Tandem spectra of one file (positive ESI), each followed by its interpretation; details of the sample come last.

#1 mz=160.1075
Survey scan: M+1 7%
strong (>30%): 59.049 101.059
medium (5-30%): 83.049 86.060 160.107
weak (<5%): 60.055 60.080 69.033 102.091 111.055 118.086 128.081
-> Ion C6H14N3O2+, likely [M+H]+ of C6H13N3O2; structure open. Estimated probability 1.00. Eluted at 4.2 min. CE 35.
Peak assignments: 160.107 = precursor; 118.086 = C5H12NO2+ loss of CH2N2; 101.059 = C5H9O2+ loss of CH5N3; 86.060 = C4H8NO+ loss of C2H6N2O; 83.049 = C5H7O+ loss of CH7N3O; 69.033 = C4H5O+ loss of C2H9N3O; 60.080 = C3H10N+; 59.049 = C3H7O+
Structure candidates for C6H13N3O2 [M+H]+, most likely first: 0.49 Guanidinobutyric acid methyl ester, COC(=O)CCCNC(=N)N; 0.51 not listed

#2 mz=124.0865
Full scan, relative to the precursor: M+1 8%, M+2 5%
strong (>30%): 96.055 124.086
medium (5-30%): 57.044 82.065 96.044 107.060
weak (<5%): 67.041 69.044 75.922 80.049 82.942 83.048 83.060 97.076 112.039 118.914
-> The ion is C6H10N3+. Estimated probability 1.00. Eluted at 4.2 min. CE 35.
Peak assignments: 124.086 = precursor; 107.060 = C6H7N2+ loss of NH3; 97.076 = C5H9N2+ loss of HCN; 96.055 = C4H6N3+ loss of C2H4; 83.060 = C4H7N2+ loss of C2H3N; 82.065 = C5H8N+ loss of CH2N2; 80.049 = C5H6N+ loss of CH4N2; 69.044 = C3H5N2+ loss of C3H5N; 57.044 = C2H5N2+ loss of C4H5N

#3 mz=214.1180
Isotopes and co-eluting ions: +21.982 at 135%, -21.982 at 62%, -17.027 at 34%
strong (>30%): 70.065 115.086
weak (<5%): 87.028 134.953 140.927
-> The ion is C9H16N3O3+. Estimated probability 0.99. Eluted at 4.3 min. CE 35.
Peak assignments: 115.086 = C5H11N2O+ loss of C4H5NO2; 70.065 = C4H8N+
Structure candidates for C9H15N3O3 [M+H]+, most likely first: 0.13 1-(2-acetamidoacetyl)pyrrolidine-2-carboxamide, CC(=O)NCC(=O)N1CCCC1C(N)=O; 0.05 1-(2-formamidopropanoyl)pyrrolidine-2-carboxamide, CC(NC=O)C(=O)N1CCCC1C(N)=O (in silico); 0.03 CCC1NC(=O)CNC(=O)C(C)NC1=O (in silico); 0.79 not listed

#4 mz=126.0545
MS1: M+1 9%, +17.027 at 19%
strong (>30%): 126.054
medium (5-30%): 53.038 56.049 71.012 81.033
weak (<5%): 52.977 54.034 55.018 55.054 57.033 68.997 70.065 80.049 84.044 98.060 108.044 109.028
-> The ion is C6H8NO2+. Estimated probability 1.00. Eluted at 4.2 min. CE 35.
Peak assignments: 126.054 = precursor; 109.028 = C6H5O2+ loss of NH3; 108.044 = C6H6NO+ loss of H2O; 98.060 = C5H8NO+ loss of CO; 84.044 = C4H6NO+ loss of C2H2O; 81.033 = C5H5O+ loss of CH3NO; 80.049 = C5H6N+ loss of CH2O2; 71.012 = C3H3O2+ loss of C3H5N; 70.065 = C4H8N+ loss of C2O2; 68.997 = C3HO2+ loss of C3H7N; 57.033 = C3H5O+ loss of C3H3NO; 56.049 = C3H6N+ loss of C3H2O2; 55.054 = C4H7+ loss of C2HNO2; 55.018 = C3H3O+ loss of C3H5NO; 54.034 = C3H4N+ loss of C3H4O2; 53.038 = C4H5+ loss of C2H3NO2

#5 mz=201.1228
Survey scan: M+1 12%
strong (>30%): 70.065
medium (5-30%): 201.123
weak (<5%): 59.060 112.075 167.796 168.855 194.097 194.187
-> The ion is C9H17N2O3+. Estimated probability 0.91. Eluted at 4.2 min. CE 35.
Peak assignments: 201.123 = precursor; 70.065 = C4H8N+

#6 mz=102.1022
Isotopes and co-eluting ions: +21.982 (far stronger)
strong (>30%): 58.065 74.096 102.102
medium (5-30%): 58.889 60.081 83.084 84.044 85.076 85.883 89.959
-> Ion C4H12N3+, likely [M+H]+ of C4H11N3; structure open. Estimated probability 0.91. Eluted at 4.3 min. CE 35.
Peak assignments: 102.102 = precursor; 85.076 = C4H9N2+ loss of NH3; 60.081 = C3H10N+ loss of CH2N2; 58.065 = C3H8N+ loss of CH4N2
Structure candidates for C4H11N3 [M+H]+, most likely first: 0.08 2-propylguanidine, CCCN=C(N)N; 0.04 N-amino-N'-propylmethanimidamide, CCCN=CNN; 0.88 not listed

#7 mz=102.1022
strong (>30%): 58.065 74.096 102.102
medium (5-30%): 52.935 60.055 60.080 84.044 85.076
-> Ion C4H12N3+, likely [M+H]+ of C4H11N3; structure open. Class: Organonitrogen compounds. Estimated probability 0.95. Eluted at 4.2 min. CE 35.
Peak assignments: 102.102 = precursor; 85.076 = C4H9N2+ loss of NH3; 60.080 = C3H10N+ loss of CH2N2; 58.065 = C3H8N+ loss of CH4N2
Structure candidates for C4H11N3 [M+H]+, most likely first: 0.08 2-propylguanidine, CCCN=C(N)N; 0.04 N-amino-N'-propylmethanimidamide, CCCN=CNN; 0.88 not listed

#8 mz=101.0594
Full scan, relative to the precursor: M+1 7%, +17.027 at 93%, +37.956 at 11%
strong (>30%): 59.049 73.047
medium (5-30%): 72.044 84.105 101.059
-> The ion is C5H9O2+. Estimated probability 1.00. Eluted at 4.2 min. CE 35.
Peak assignments: 101.059 = precursor; 59.049 = C3H7O+ loss of C2H2O
Structure candidates for C5H8O2 [M+H]+, most likely first: 0.13 CCC(=O)C(C)=O; 0.08 Allyl acetate, C=CCOC(C)=O; 0.05 2,2-dimethyl-4-methylidene-1,3-dioxetane, C=C1OC(C)(C)O1; 0.74 not listed

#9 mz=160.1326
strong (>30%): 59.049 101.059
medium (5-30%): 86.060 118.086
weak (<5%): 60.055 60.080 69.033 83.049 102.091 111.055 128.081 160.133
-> The ion is C8H18NO2+. May be an in-source fragment. Estimated probability 1.00. Eluted at 4.2 min. CE 35.
Peak assignments: 160.133 = precursor; 118.086 = C5H12NO2+ loss of C3H6; 101.059 = C5H9O2+ loss of C3H9N; 86.060 = C4H8NO+ loss of C4H10O; 83.049 = C5H7O+ loss of C3H11NO; 59.049 = C3H7O+

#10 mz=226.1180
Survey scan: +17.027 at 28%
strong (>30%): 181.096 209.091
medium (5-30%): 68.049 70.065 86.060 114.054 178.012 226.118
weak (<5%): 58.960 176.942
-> Ion C10H16N3O3+, likely [M+H]+ of C10H15N3O3; structure open. Estimated probability 0.75. Eluted at 4.2 min. CE 35.
Peak assignments: 226.118 = precursor; 209.091 = C10H13N2O3+ loss of NH3; 181.096 = C9H13N2O2+ loss of CH3NO; 114.054 = C5H8NO2+; 86.060 = C4H8NO+; 70.065 = C4H8N+; 68.049 = C4H6N+

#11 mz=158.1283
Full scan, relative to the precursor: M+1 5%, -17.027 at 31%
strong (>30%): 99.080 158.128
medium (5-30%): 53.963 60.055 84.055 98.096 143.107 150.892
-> Ion C7H16N3O+, likely [M+H]+ of C7H15N3O; structure open. Estimated probability 0.93. Eluted at 4.2 min. CE 35.
Peak assignments: 158.128 = precursor; 99.080 = C6H11O+ loss of CH5N3; 98.096 = C6H12N+ loss of CH4N2O; 84.055 = C3H6N3+ loss of C4H10O
Structure candidates for C7H15N3O [M+H]+, most likely first: 0.45 2-(5-oxohexyl)guanidine, CC(=O)CCCCN=C(N)N; 0.55 not listed

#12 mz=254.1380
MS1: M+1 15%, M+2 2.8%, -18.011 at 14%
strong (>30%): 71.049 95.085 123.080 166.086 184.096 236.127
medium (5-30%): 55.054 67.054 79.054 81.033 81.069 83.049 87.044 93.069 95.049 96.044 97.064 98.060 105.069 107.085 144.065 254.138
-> The ion is C13H20NO4+. Estimated probability 0.96. Eluted at 4.4 min. CE 35.
Peak assignments: 254.138 = precursor; 236.127 = C13H18NO3+ loss of H2O; 184.096 = C9H14NO3+ loss of C4H6O; 166.086 = C9H12NO2+ loss of C4H8O2; 144.065 = C6H10NO3+; 123.080 = C8H11O+; 107.085 = C8H11+; 105.069 = C8H9+; 98.060 = C5H8NO+; 97.064 = C6H9O+; 96.044 = C5H6NO+; 95.085 = C7H11+; 95.049 = C6H7O+; 93.069 = C7H9+; 87.044 = C4H7O2+; 83.049 = C5H7O+; 81.069 = C6H9+; 81.033 = C5H5O+; 79.054 = C6H7+; 71.049 = C4H7O+; 67.054 = C5H7+; 55.054 = C4H7+

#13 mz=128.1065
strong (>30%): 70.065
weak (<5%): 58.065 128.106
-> Ion C7H14NO+, likely [M+H]+ of C7H13NO; structure open. Estimated probability 0.97. Eluted at 4.3 min. CE 35.
Peak assignments: 128.106 = precursor; 70.065 = C4H8N+ loss of C3H6O
Structure candidates for C7H13NO [M+H]+, most likely first: 0.20 1-[(2R)-Pyrrolidin-2-yl]propan-2-one, CC(=O)CC1CCCN1; 0.80 not listed

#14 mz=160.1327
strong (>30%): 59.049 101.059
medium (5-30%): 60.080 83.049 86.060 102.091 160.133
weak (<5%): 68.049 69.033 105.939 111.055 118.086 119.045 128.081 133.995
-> The ion is C8H18NO2+. Estimated probability 1.00. Eluted at 4.3 min. CE 35.
Peak assignments: 160.133 = precursor; 102.091 = C5H12NO+ loss of C3H6O; 101.059 = C5H9O2+ loss of C3H9N; 86.060 = C4H8NO+ loss of C4H10O; 83.049 = C5H7O+ loss of C3H11NO; 69.033 = C4H5O+ loss of C4H13NO; 60.080 = C3H10N+; 59.049 = C3H7O+

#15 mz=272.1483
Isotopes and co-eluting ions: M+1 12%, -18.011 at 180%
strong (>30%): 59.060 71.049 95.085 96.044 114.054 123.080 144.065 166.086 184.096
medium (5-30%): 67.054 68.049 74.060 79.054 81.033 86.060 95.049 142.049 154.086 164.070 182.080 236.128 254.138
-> Ion C13H22NO5+, likely [M+H]+ of C13H21NO5; structure open. Estimated probability 0.89. Eluted at 4.3 min. CE 35.
Peak assignments: 254.138 = C13H20NO4+ loss of H2O; 236.128 = C13H18NO3+ loss of 2 H2O; 184.096 = C9H14NO3+ loss of C4H8O2; 182.080 = C9H12NO3+ loss of C4H10O2; 166.086 = C9H12NO2+; 154.086 = C8H12NO2+; 144.065 = C6H10NO3+; 142.049 = C6H8NO3+; 123.080 = C8H11O+; 114.054 = C5H8NO2+; 96.044 = C5H6NO+; 95.085 = C7H11+; 95.049 = C6H7O+; 86.060 = C4H8NO+; 81.033 = C5H5O+; 79.054 = C6H7+; 74.060 = C3H8NO+; 71.049 = C4H7O+; 68.049 = C4H6N+; 67.054 = C5H7+

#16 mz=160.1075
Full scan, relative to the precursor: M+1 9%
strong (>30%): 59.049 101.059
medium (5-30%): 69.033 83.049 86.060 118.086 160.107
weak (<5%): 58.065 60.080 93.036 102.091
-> Ion C6H14N3O2+, likely [M+H]+ of C6H13N3O2; structure open. Class: Carboxylic acids and derivatives. Estimated probability 0.99. Eluted at 4.3 min. CE 35.
Peak assignments: 160.107 = precursor; 118.086 = C5H12NO2+ loss of CH2N2; 101.059 = C5H9O2+ loss of CH5N3; 86.060 = C4H8NO+ loss of C2H6N2O; 83.049 = C5H7O+ loss of CH7N3O; 69.033 = C4H5O+ loss of C2H9N3O; 59.049 = C3H7O+
Structure candidates for C6H13N3O2 [M+H]+, most likely first: 0.49 Guanidinobutyric acid methyl ester, COC(=O)CCCNC(=N)N; 0.51 not listed

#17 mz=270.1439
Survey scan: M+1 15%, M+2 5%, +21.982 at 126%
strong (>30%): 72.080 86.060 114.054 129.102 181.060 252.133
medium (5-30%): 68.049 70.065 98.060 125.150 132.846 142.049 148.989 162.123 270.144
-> Ion C12H20N3O4+, likely [M+H]+ of C12H19N3O4; structure open. Class: Carboxylic acids and derivatives. Estimated probability 0.98. Eluted at 4.2 min. CE 35.
Peak assignments: 270.144 = precursor; 252.133 = C12H18N3O3+ loss of H2O; 181.060 = C8H9N2O3+ loss of C4H11NO; 162.123 = C6H16N3O2+; 142.049 = C6H8NO3+; 129.102 = C6H13N2O+; 114.054 = C5H8NO2+; 98.060 = C5H8NO+; 86.060 = C4H8NO+; 72.080 = C4H10N+; 70.065 = C4H8N+; 68.049 = C4H6N+

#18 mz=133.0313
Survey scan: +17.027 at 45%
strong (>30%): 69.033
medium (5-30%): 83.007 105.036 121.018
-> The ion is C5H9O2S+. Estimated probability 0.97. Eluted at 4.2 min. CE 35.
Peak assignments: 105.036 = C4H9OS+ loss of CO; 69.033 = C4H5O+ loss of CH4OS

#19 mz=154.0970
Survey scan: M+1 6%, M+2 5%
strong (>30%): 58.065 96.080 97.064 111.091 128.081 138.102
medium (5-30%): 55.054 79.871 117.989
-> Best ion formula, uncertain: C7H12N3O+. Estimated probability 0.88. Eluted at 4.2 min. CE 35.
Peak assignments: 128.081 = C5H10N3O+ loss of C2H2; 111.091 = C6H11N2+ loss of HNCO; 97.064 = C6H9O+ loss of CH3N3; 96.080 = C6H10N+ loss of CH2N2O; 58.065 = C3H8N+ loss of C4H4N2O; 55.054 = C4H7+ loss of C3H5N3O

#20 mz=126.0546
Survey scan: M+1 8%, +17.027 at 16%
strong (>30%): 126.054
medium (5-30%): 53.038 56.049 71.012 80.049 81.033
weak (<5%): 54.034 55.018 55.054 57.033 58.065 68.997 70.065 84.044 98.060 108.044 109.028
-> The ion is C6H8NO2+. Estimated probability 1.00. Eluted at 4.3 min. CE 35.
Peak assignments: 126.054 = precursor; 109.028 = C6H5O2+ loss of NH3; 108.044 = C6H6NO+ loss of H2O; 98.060 = C5H8NO+ loss of CO; 84.044 = C4H6NO+ loss of C2H2O; 81.033 = C5H5O+ loss of CH3NO; 80.049 = C5H6N+ loss of CH2O2; 71.012 = C3H3O2+ loss of C3H5N; 70.065 = C4H8N+ loss of C2O2; 68.997 = C3HO2+ loss of C3H7N; 57.033 = C3H5O+ loss of C3H3NO; 56.049 = C3H6N+ loss of C3H2O2; 55.054 = C4H7+ loss of C2HNO2; 55.018 = C3H3O+ loss of C3H5NO; 54.034 = C3H4N+ loss of C3H4O2; 53.038 = C4H5+ loss of C2H3NO2

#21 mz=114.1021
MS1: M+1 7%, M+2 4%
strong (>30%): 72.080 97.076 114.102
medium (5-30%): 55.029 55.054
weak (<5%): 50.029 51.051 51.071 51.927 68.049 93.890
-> Ion C5H12N3+, likely [M+H]+ of C5H11N3; structure open. Estimated probability 0.95. Eluted at 4.3 min. CE 35.
Peak assignments: 114.102 = precursor; 97.076 = C5H9N2+ loss of NH3; 72.080 = C4H10N+ loss of CH2N2; 68.049 = C4H6N+ loss of CH6N2; 55.054 = C4H7+ loss of CH5N3; 55.029 = C2H3N2+ loss of C3H9N
Structure candidates for C5H11N3 [M+H]+, most likely first: 0.05 2-but-3-enylguanidine, C=CCCN=C(N)N; 0.05 pyrrolidine-1-carboximidamide, N=C(N)N1CCCC1; 0.03 4,5,6,7-tetrahydro-1H-1,3-diazepin-2-amine, NC1=NCCCCN1; 0.87 not listed

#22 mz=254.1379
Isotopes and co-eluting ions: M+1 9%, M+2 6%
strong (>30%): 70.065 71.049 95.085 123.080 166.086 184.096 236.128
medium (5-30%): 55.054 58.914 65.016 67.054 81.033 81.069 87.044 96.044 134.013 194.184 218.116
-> The ion is C13H20NO4+. Estimated probability 0.96. Eluted at 4.3 min. CE 35.
Peak assignments: 236.128 = C13H18NO3+ loss of H2O; 218.116 = C13H16NO2+ loss of 2 H2O; 184.096 = C9H14NO3+ loss of C4H6O; 166.086 = C9H12NO2+ loss of C4H8O2; 123.080 = C8H11O+; 96.044 = C5H6NO+; 95.085 = C7H11+; 87.044 = C4H7O2+; 81.069 = C6H9+; 81.033 = C5H5O+; 71.049 = C4H7O+; 70.065 = C4H8N+; 67.054 = C5H7+; 55.054 = C4H7+

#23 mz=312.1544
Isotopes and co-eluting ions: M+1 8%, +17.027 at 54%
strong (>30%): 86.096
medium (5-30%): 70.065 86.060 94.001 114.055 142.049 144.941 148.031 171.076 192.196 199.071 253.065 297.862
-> Best ion formula, uncertain: C14H22N3O5+. Estimated probability 0.85. Eluted at 4.2 min. CE 35.
Peak assignments: 199.071 = C8H11N2O4+; 171.076 = C7H11N2O3+; 142.049 = C6H8NO3+; 114.055 = C5H8NO2+; 86.096 = C5H12N+; 86.060 = C4H8NO+; 70.065 = C4H8N+

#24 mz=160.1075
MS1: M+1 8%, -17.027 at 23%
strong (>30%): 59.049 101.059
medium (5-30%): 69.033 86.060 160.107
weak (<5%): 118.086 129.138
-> Ion C6H14N3O2+, likely [M+H]+ of C6H13N3O2; structure open. Estimated probability 1.00. Eluted at 4.3 min. CE 35.
Peak assignments: 160.107 = precursor; 118.086 = C5H12NO2+ loss of CH2N2; 101.059 = C5H9O2+ loss of CH5N3; 86.060 = C4H8NO+ loss of C2H6N2O; 69.033 = C4H5O+ loss of C2H9N3O; 59.049 = C3H7O+
Structure candidates for C6H13N3O2 [M+H]+, most likely first: 0.49 Guanidinobutyric acid methyl ester, COC(=O)CCCNC(=N)N; 0.51 not listed

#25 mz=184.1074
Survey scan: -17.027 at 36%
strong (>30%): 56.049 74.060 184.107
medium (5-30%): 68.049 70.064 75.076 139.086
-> The ion is C8H14N3O2+. Estimated probability 1.00. Eluted at 4.3 min. CE 35.
Peak assignments: 184.107 = precursor; 139.086 = C7H11N2O+ loss of CH3NO; 74.060 = C3H8NO+; 70.064 = C4H8N+; 68.049 = C4H6N+; 56.049 = C3H6N+

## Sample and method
Organism: Homo sapiens
Mass spectrometer: Obitrap ID-X Tribrid
Decomposition stage: Skeletonised
Material: tibial bone
Method: HILIC, positive ESI, metabolomics
Clinical group: deceased body donor
Time: 834 days post-mortem
Title: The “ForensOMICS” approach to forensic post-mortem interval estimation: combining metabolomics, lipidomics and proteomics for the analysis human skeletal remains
